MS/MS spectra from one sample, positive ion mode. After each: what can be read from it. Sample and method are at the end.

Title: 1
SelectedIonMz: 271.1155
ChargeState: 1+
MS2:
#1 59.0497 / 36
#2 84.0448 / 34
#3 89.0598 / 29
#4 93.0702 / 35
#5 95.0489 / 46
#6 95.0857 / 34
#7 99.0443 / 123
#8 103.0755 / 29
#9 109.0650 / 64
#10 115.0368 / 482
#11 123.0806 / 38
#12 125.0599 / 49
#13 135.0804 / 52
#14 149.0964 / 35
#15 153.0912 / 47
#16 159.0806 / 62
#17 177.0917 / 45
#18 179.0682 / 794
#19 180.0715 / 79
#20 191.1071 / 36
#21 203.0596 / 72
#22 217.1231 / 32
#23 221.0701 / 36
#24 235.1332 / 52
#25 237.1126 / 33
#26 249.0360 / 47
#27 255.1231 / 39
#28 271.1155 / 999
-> Peaks explained: 179.0682 C8H12NaO3+, 115.0368 C3H8NaO3+, 109.0650 C7H9O+, 99.0443 C5H7O2+. Ion C11H20NaO6+, likely [M+Na]+ of C11H20O6; structure open. (p = 0.96). Observed at 1.7 min.

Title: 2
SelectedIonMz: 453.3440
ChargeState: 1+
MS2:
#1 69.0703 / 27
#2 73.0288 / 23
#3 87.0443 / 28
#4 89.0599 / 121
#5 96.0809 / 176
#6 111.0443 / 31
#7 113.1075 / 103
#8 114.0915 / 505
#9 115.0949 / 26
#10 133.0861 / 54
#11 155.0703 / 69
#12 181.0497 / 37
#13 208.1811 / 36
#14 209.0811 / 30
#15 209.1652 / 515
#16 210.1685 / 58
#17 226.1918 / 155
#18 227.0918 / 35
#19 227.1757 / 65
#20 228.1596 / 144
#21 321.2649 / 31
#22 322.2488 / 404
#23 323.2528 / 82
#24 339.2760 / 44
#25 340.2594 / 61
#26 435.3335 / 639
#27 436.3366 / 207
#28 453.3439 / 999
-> Fragment formulas: 435.3335 C24H43N4O3+, 322.2488 C18H32N3O2+, 226.1918 C12H24N3O+, 209.1652 C12H21N2O+, 114.0915 C6H12NO+, 96.0809 C6H10N+. Ion formula C24H45N4O4+; adduct and structure open. (p = 0.99). Observed at 2.1 min.

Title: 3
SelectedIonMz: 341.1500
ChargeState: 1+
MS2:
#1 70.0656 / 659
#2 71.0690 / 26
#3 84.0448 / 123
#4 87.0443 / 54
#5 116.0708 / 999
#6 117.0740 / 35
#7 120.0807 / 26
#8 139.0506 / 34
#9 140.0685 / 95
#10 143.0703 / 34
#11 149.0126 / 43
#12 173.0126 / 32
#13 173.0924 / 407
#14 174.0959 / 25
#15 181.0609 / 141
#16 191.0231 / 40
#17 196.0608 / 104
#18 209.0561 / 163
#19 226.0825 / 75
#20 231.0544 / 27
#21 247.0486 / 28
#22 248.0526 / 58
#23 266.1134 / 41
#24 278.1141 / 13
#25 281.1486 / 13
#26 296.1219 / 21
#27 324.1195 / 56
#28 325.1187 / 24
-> Fragment formulas: 209.0561 C9H9N2O4+, 173.0924 C7H13N2O3+, 116.0708 C5H10NO2+, 70.0656 C4H8N+. Level 4: C19H20N2O4 | [M+H]+. Observed at 0.5 min.

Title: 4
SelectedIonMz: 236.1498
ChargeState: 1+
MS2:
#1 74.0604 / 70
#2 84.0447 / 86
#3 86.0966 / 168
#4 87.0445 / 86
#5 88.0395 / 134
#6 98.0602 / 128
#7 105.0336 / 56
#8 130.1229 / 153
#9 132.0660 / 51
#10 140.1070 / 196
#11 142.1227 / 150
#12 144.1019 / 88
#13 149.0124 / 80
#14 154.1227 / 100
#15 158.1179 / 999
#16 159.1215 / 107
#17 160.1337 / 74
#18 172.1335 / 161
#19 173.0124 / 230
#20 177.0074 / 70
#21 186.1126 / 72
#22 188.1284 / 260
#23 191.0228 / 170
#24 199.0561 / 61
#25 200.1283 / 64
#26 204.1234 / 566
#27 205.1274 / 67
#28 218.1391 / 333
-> Peaks explained: 204.1234 C9H18NO4+, 158.1179 C8H16NO2+. Ion formula C10H22NO5+; adduct and structure open. (p = 0.96). Observed at 0.5 min.

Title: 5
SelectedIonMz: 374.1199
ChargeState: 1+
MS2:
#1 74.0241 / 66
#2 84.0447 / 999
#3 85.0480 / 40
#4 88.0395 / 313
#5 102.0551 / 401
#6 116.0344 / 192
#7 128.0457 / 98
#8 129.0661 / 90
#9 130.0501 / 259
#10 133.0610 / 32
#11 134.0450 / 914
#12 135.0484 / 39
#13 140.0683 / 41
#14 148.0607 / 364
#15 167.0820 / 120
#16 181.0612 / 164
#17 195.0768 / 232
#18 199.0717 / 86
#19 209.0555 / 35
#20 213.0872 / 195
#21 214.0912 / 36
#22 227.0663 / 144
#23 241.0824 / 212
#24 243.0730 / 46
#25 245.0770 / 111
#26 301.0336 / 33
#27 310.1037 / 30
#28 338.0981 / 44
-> Assigned ions: 148.0607 C5H10NO4+, 134.0450 C4H8NO4+, 130.0501 C5H8NO3+, 102.0551 C4H8NO2+, 88.0395 C3H6NO2+, 84.0447 C4H6NO+. Ion C14H20N3O9+, likely [M+H]+ of C14H19N3O9; structure open. (p = 0.92). Observed at 0.4 min.
Chance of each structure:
  0.11 Glu-Glu-Asp, NC(CCC(=O)O)C(=O)NC(CCC(=O)O)C(=O)NC(CC(=O)O)C(=O)O as [M+H-H2O]+
  0.10 O=C(O)CCC(NC(=O)C1CCC(=O)N1)C(=O)NC(CC(=O)O)C(=O)O as [M+H]+ (in silico)
  0.79 something else

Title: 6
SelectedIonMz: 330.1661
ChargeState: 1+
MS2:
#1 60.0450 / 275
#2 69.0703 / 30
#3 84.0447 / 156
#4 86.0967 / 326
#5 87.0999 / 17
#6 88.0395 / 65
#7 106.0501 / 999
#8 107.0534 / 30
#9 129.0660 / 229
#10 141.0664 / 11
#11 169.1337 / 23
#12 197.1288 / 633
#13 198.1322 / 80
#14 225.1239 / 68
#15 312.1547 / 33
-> Fragment formulas: 197.1288 C10H17N2O2+, 106.0501 C3H8NO3+. Ion formula C14H24N3O6+; adduct and structure open. (p = 1.00). Observed at 1.3 min.
Chance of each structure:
  0.12 Glu-Leu-Ser, CC(C)CC(NC(=O)C(N)CCC(=O)O)C(=O)NC(CO)C(=O)O as [M+H-H2O]+
  0.07 CC(C)CC(NC(=O)C1CCC(=O)N1)C(=O)NC(CO)C(=O)O as [M+H]+ (in silico)
  0.04 Glu-Ile-Ser, CCC(C)C(NC(=O)C(N)CCC(=O)O)C(=O)NC(CO)C(=O)O as [M+H-H2O]+
  0.77 something else

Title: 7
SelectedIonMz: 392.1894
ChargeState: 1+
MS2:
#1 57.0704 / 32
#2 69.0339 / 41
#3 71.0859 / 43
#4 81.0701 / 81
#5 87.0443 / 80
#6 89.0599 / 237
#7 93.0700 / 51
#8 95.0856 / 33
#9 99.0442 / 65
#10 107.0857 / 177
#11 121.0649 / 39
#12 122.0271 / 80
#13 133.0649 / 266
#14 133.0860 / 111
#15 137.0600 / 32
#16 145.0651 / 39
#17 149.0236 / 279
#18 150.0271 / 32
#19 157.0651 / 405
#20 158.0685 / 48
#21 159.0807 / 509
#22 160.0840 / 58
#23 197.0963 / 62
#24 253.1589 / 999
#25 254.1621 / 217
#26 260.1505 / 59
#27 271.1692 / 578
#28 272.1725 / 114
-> Peaks explained: 271.1692 C18H23O2+, 253.1589 C18H21O+, 159.0807 C11H11O+, 157.0651 C11H9O+, 149.0236 C8H5O3+, 133.0649 C9H9O+. Ion formula C21H30NO4S+; adduct and structure open. (p = 0.96). Observed at 2.2 min.

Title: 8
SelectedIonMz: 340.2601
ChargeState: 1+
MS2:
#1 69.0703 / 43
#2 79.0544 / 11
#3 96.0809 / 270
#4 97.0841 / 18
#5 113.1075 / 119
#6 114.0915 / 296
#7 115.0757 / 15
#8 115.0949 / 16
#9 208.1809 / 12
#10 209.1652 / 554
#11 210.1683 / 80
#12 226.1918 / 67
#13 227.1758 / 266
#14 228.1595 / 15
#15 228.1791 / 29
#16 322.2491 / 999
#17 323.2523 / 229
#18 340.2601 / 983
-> Fragments: 322.2491 C18H32N3O2+, 227.1758 C12H23N2O2+, 209.1652 C12H21N2O+, 114.0915 C6H12NO+, 113.1075 C6H13N2+, 96.0809 C6H10N+. Ion formula C18H34N3O3+; adduct and structure open. (p = 0.99). Observed at 1.8 min.

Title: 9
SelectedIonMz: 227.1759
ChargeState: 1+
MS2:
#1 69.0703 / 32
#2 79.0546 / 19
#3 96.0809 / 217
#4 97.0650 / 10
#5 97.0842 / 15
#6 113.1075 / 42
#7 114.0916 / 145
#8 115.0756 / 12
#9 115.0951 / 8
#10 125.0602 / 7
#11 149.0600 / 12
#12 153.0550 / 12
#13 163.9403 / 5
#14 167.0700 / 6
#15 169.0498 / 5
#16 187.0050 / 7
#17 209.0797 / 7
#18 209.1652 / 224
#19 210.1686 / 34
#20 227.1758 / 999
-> Assigned ions: 209.1652 C12H21N2O+, 114.0916 C6H12NO+, 113.1075 C6H13N2+, 96.0809 C6H10N+. Ion formula C12H23N2O2+; adduct and structure open. (p = 0.99). Observed at 1.0 min.

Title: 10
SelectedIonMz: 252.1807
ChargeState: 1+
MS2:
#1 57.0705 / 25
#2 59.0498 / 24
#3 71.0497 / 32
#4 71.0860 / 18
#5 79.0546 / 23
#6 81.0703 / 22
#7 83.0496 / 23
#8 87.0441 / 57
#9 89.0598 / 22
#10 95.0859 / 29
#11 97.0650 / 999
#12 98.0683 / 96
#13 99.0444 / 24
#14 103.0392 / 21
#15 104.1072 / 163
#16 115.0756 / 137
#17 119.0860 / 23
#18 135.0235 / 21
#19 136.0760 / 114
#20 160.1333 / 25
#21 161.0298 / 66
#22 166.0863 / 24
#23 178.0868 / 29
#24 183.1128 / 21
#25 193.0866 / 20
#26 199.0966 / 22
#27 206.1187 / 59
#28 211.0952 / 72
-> Fragment formulas: 115.0756 C6H11O2+, 97.0650 C6H9O+. Ion C11H26NO5+, likely [M+NH4]+ of C11H22O5; structure open. (p = 0.92). Observed at 0.6 min.

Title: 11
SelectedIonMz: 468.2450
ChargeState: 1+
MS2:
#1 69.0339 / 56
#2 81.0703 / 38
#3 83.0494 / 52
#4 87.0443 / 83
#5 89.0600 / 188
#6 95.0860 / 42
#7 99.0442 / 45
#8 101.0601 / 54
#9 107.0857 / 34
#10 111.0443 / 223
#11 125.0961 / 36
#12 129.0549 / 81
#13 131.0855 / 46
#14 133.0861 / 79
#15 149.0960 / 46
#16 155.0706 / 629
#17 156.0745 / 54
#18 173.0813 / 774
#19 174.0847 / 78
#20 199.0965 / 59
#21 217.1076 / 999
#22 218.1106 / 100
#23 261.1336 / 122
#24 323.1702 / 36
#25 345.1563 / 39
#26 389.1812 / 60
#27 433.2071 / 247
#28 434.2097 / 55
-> Main product ions: 217.1076 C10H17O5+, 173.0813 C8H13O4+, 155.0706 C8H11O3+. Ion C20H38NO11+, likely [M+NH4]+ of C20H34O11; structure open. (p = 0.95). Observed at 2.5 min.
Chance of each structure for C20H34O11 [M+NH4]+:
  0.07 O=C(O)CCCCC(=O)OCCOCCOCCOCCOC(=O)CCCCC(=O)O
  0.05 O=C(CCCCC(=O)OCCOCCOC(=O)CCCCC(=O)OCCO)OCCO (in silico)
  0.88 something else

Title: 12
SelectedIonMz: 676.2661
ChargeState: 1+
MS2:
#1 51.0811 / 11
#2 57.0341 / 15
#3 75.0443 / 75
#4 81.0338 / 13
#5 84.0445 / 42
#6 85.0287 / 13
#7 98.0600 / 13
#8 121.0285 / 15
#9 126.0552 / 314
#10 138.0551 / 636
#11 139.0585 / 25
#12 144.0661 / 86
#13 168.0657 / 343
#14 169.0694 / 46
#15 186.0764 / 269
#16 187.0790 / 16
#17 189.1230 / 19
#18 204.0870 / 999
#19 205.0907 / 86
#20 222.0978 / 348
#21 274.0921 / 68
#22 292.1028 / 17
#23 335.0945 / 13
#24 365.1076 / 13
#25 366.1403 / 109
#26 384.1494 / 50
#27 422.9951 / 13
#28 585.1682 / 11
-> Fragments: 222.0978 C8H16NO6+, 204.0870 C8H14NO5+, 138.0551 C7H8NO2+. Ion C26H46NO19+, likely [M+H]+ of C26H45NO19; structure open. Class: Organooxygen compounds. (p = 0.98). Observed at 0.4 min.

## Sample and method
Species: Homo sapiens
Instrument: Q Exactive
Time: day 6
Method: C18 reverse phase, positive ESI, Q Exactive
Extract: ethanol-water (9:1)
Material: feces
Accession: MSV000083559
